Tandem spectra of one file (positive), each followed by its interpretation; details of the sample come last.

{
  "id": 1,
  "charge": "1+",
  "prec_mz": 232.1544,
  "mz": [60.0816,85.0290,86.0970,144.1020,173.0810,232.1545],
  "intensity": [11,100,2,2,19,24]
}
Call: acylcarnitine; CAR 4:0; C11H21NO4; [M+H]+. Branching and the place of the chain on the backbone are not determined. RT 271 s.

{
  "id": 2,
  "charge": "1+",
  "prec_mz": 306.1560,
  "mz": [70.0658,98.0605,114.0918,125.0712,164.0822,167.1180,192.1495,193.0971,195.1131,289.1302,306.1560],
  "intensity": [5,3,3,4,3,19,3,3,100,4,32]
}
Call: Ion formula probably C14H20N5O3+. Estimated probability 0.74. RT 271 s.

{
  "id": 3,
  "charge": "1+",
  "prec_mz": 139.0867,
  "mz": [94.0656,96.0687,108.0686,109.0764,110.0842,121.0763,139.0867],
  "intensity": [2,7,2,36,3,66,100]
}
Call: Likely formula C7H10N2O ([M+H]+, ion C7H11N2O+). Estimated probability 0.93. RT 271 s.
Ranked candidates for C7H10N2O [M+H]+: 2-(3-methylpyrazin-2-yl)ethanol, Cc1nccnc1CCO 0.16 | 2-(6-methylpyrazin-2-yl)ethanol, Cc1cncc(CCO)n1 0.16 | 2-(5-methylpyrazin-2-yl)ethanol, Cc1cnc(CCO)cn1 0.05 | 3-(2-methyl-1H-imidazol-5-yl)prop-2-en-1-ol, Cc1ncc(C=CCO)[nH]1 0.03 | none of these 0.60

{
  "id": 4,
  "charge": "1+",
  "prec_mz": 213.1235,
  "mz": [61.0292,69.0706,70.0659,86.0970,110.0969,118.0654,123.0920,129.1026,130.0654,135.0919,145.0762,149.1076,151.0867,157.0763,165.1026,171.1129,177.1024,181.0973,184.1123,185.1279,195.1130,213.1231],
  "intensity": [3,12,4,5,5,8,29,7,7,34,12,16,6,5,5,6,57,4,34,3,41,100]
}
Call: Likely formula C10H16N2O3 ([M+H]+, ion C10H17N2O3+). Likely class: Diazines. Estimated probability 0.93. RT 272 s.
Ranked candidates for C10H16N2O3 [M+H]+: Cc1cnc(C)c(CC(O)C(O)CO)n1 (in silico) 0.08 | 4-(5,6-dimethylpyrazin-2-yl)butane-1,2,3-triol, Cc1ncc(CC(O)C(O)CO)nc1C 0.07 | Cc1cnc(CC(O)C(O)CO)c(C)n1 (in silico) 0.04 | none of these 0.81

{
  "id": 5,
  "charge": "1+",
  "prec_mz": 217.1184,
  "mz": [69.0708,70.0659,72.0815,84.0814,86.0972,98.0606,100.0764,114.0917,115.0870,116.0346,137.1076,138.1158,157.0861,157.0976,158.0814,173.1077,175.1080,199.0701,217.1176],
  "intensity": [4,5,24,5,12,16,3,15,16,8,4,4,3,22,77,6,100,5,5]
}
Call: Likely formula C9H16N2O4 ([M+H]+, ion C9H17N2O4+). Likely class: Carboxylic acids and derivatives. Estimated probability 0.95. RT 273 s.

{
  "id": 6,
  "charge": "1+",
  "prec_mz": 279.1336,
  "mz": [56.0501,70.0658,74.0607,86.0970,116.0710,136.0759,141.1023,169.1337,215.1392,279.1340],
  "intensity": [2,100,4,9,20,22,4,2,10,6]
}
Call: Likely formula C14H18N2O4 ([M+H]+, ion C14H19N2O4+). Likely class: Carboxylic acids and derivatives. Estimated probability 0.99. RT 273 s.
Ranked candidates for C14H18N2O4 [M+H]+: tyrosyl-proline, NC(Cc1ccc(O)cc1)C(=O)N1CCCC1C(=O)O 0.30 | prolyltyrosine, O=C(O)C(Cc1ccc(O)cc1)NC(=O)C1CCCN1 0.12 | none of these 0.58

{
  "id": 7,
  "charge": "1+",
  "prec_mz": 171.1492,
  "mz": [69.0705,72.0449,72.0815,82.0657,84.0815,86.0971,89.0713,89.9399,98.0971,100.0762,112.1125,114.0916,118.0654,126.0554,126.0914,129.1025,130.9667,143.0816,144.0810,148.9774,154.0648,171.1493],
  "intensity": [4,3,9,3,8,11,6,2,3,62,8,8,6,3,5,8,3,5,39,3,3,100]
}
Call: Likely formula C9H18N2O ([M+H]+, ion C9H19N2O+). Estimated probability 0.91. RT 273 s.

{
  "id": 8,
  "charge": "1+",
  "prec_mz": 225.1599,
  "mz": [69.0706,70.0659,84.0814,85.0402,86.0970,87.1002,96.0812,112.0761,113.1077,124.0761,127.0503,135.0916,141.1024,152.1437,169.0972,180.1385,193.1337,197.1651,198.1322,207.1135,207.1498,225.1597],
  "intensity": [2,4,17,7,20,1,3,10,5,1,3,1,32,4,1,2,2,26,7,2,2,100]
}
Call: Composition C12H21N2O2+; not identified further. Estimated probability 1.00. RT 274 s.

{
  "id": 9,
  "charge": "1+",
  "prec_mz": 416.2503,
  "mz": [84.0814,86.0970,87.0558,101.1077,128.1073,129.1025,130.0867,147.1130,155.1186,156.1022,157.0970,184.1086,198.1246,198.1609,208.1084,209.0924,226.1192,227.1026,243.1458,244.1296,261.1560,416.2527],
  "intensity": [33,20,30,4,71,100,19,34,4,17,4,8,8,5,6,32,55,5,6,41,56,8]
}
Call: Likely formula C18H33N5O6 ([M+H]+, ion C18H34N5O6+). Likely class: Polypeptides. Estimated probability 1.00. RT 275 s.

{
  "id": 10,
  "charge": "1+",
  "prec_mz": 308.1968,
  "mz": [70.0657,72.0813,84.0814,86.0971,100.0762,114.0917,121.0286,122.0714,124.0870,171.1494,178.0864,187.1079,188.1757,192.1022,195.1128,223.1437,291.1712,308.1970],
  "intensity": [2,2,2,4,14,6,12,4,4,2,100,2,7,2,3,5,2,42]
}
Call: Likely formula C16H25N3O3 ([M+H]+, ion C16H26N3O3+). Likely class: Benzene and substituted derivatives. Estimated probability 0.96. RT 276 s.
Ranked candidates for C16H25N3O3 [M+H]+: CC(=O)NCCCCNCCCNC(=O)c1ccc(O)cc1 (in silico) 0.08 | CC(=O)NCCCCNCCCNC(=O)c1ccccc1O (in silico) 0.08 | none of these 0.84

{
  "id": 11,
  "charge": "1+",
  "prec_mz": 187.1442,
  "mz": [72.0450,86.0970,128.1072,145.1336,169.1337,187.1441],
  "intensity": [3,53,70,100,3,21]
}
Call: Putatively N-(5-acetamidopentyl)acetamide (C9H18N2O2, [M+H]+): CC(=O)NCCCCCNC(C)=O No standard was run, so an isomer is possible. Compound class: Carboxylic acids and derivatives. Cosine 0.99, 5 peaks. RT 277 s.

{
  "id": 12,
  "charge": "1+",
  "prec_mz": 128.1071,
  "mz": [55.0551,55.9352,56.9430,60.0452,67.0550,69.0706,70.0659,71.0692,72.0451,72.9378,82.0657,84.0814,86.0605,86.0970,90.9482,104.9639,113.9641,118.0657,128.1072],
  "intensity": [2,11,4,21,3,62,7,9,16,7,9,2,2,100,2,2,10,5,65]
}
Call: Composition C7H14NO+; not identified further. May be an in-source fragment. Estimated probability 1.00. RT 278 s.

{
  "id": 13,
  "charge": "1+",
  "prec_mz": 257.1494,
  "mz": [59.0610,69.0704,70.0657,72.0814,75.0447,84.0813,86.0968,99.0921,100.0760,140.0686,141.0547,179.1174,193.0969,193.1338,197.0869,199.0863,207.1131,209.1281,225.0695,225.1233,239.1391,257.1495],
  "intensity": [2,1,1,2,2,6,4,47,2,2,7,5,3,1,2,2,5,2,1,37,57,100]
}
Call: Composition C12H21N2O4+; not identified further. Estimated probability 0.99. RT 279 s.

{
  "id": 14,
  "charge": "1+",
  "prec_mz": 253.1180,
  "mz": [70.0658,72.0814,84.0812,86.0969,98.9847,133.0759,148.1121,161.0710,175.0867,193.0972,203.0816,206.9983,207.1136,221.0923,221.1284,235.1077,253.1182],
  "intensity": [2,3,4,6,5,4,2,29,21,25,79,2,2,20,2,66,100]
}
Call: Likely formula C12H16N2O4 ([M+H]+, ion C12H17N2O4+). Estimated probability 0.93. RT 279 s.

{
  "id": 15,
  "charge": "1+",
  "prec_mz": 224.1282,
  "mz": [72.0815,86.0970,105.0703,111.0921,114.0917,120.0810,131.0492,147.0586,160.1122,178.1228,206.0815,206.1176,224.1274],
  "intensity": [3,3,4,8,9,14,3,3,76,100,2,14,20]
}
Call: Composition C12H18NO3+; not identified further. Likely class: Carboxylic acids and derivatives. Estimated probability 1.00. RT 282 s.

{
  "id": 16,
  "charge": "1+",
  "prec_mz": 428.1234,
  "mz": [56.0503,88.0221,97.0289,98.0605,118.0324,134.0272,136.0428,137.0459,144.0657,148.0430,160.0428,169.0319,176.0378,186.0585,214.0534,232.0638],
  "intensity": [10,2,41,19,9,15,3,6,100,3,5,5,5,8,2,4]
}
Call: Likely formula C16H21N5O7S ([M+H]+, ion C16H22N5O7S+). Likely class: 5'-deoxyribonucleosides. Estimated probability 0.97. RT 283 s.
Ranked candidates for C16H21N5O7S [M+H]+: CC(=O)NC(CCSCC1OC(n2cnc3c(O)ncnc32)C(O)C1O)C(=O)O (in silico) 0.22 | none of these 0.78

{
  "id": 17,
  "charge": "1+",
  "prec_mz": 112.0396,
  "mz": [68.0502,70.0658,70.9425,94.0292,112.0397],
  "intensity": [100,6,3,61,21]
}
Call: Likely formula C5H5NO2 ([M+H]+, ion C5H6NO2+). Estimated probability 0.95. RT 283 s.
Ranked candidates for C5H5NO2 [M+H]+: OC(O)=C1C=CN=C1 (in silico) 0.07 | Pyrrole-2-carboxylic acid, O=C(O)c1ccc[nH]1 0.05 | 6-methylidene-3H-1,3-oxazin-2-one, C=C1C=CNC(=O)O1 0.03 | 2H-oxazepin-7-one, O=C1C=CC=CNO1 0.03 | none of these 0.82

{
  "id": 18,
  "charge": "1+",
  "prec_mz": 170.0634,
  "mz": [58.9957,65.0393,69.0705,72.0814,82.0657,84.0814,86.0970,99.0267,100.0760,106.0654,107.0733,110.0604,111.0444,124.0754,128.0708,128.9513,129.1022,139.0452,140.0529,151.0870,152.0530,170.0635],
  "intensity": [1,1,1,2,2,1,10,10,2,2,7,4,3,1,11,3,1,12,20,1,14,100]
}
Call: Composition C8H12NOS+; not identified further. Estimated probability 1.00. RT 285 s.

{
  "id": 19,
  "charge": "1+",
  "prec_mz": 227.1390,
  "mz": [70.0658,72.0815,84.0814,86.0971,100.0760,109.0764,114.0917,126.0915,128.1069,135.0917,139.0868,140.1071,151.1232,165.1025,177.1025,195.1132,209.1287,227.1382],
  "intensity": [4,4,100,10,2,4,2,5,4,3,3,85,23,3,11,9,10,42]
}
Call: Likely formula C11H18N2O3 ([M+H]+, ion C11H19N2O3+). Estimated probability 0.84. RT 286 s.

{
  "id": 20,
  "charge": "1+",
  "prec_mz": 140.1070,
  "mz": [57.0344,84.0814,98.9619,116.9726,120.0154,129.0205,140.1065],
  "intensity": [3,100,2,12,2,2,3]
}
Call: Likely formula C8H13NO ([M+H]+, ion C8H14NO+). Estimated probability 0.98. RT 287 s.

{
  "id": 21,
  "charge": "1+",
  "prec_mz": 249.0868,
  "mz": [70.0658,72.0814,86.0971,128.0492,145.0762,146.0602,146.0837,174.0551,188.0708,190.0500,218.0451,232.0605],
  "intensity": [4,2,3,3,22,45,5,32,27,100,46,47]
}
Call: Composition C12H13N2O4+; not identified further. Estimated probability 0.99. RT 288 s.

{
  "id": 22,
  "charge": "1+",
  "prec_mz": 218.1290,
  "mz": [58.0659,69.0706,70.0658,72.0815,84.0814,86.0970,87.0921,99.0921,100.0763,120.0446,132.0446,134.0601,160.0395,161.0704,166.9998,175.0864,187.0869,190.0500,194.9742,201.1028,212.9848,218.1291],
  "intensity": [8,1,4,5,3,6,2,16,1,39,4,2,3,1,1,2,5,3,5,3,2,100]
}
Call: Likely formula C12H15N3O ([M+H]+, ion C12H16N3O+). Estimated probability 0.82. RT 288 s.

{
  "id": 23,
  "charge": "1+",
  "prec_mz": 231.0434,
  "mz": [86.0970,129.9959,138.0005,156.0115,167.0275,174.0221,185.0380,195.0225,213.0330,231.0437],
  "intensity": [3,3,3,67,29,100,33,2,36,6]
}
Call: Likely formula C8H10N2O4S ([M+H]+, ion C8H11N2O4S+). Likely class: Carboxylic acids and derivatives. Estimated probability 1.00. RT 293 s.
Ranked candidates for C8H10N2O4S [M+H]+: CC(O)c1nc(C(=O)NCC(=O)O)cs1 (in silico) 0.20 | NC1C(=O)N2C(C(=O)O)=C(CO)CSC12 0.03 | none of these 0.77

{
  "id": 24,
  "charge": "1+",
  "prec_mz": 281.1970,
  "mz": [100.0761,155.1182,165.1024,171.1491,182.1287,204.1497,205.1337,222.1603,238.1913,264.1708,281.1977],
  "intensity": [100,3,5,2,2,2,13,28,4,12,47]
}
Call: Composition C14H25N4O2+; not identified further. Estimated probability 0.99. RT 293 s.

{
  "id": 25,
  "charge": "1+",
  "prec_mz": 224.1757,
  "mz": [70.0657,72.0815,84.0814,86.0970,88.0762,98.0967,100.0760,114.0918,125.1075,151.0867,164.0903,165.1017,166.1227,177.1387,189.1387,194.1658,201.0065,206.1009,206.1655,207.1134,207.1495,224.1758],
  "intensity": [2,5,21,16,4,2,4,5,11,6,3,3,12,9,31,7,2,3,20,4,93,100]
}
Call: Likely formula C12H21N3O ([M+H]+, ion C12H22N3O+). Estimated probability 0.84. RT 293 s.

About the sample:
Source: Caenorhabditis elegans
Instrument: Q Exactive HF
Genotype: glo-1 null mutant
Material: spent medium (exo-metabolome)
Method: MS2 acquisition: top5
Study: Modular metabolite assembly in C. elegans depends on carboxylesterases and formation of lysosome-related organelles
Tags: metabolomics, C. elegans, carboxylesterase, biosynthesis, Lysosome related organelles, Gut granules
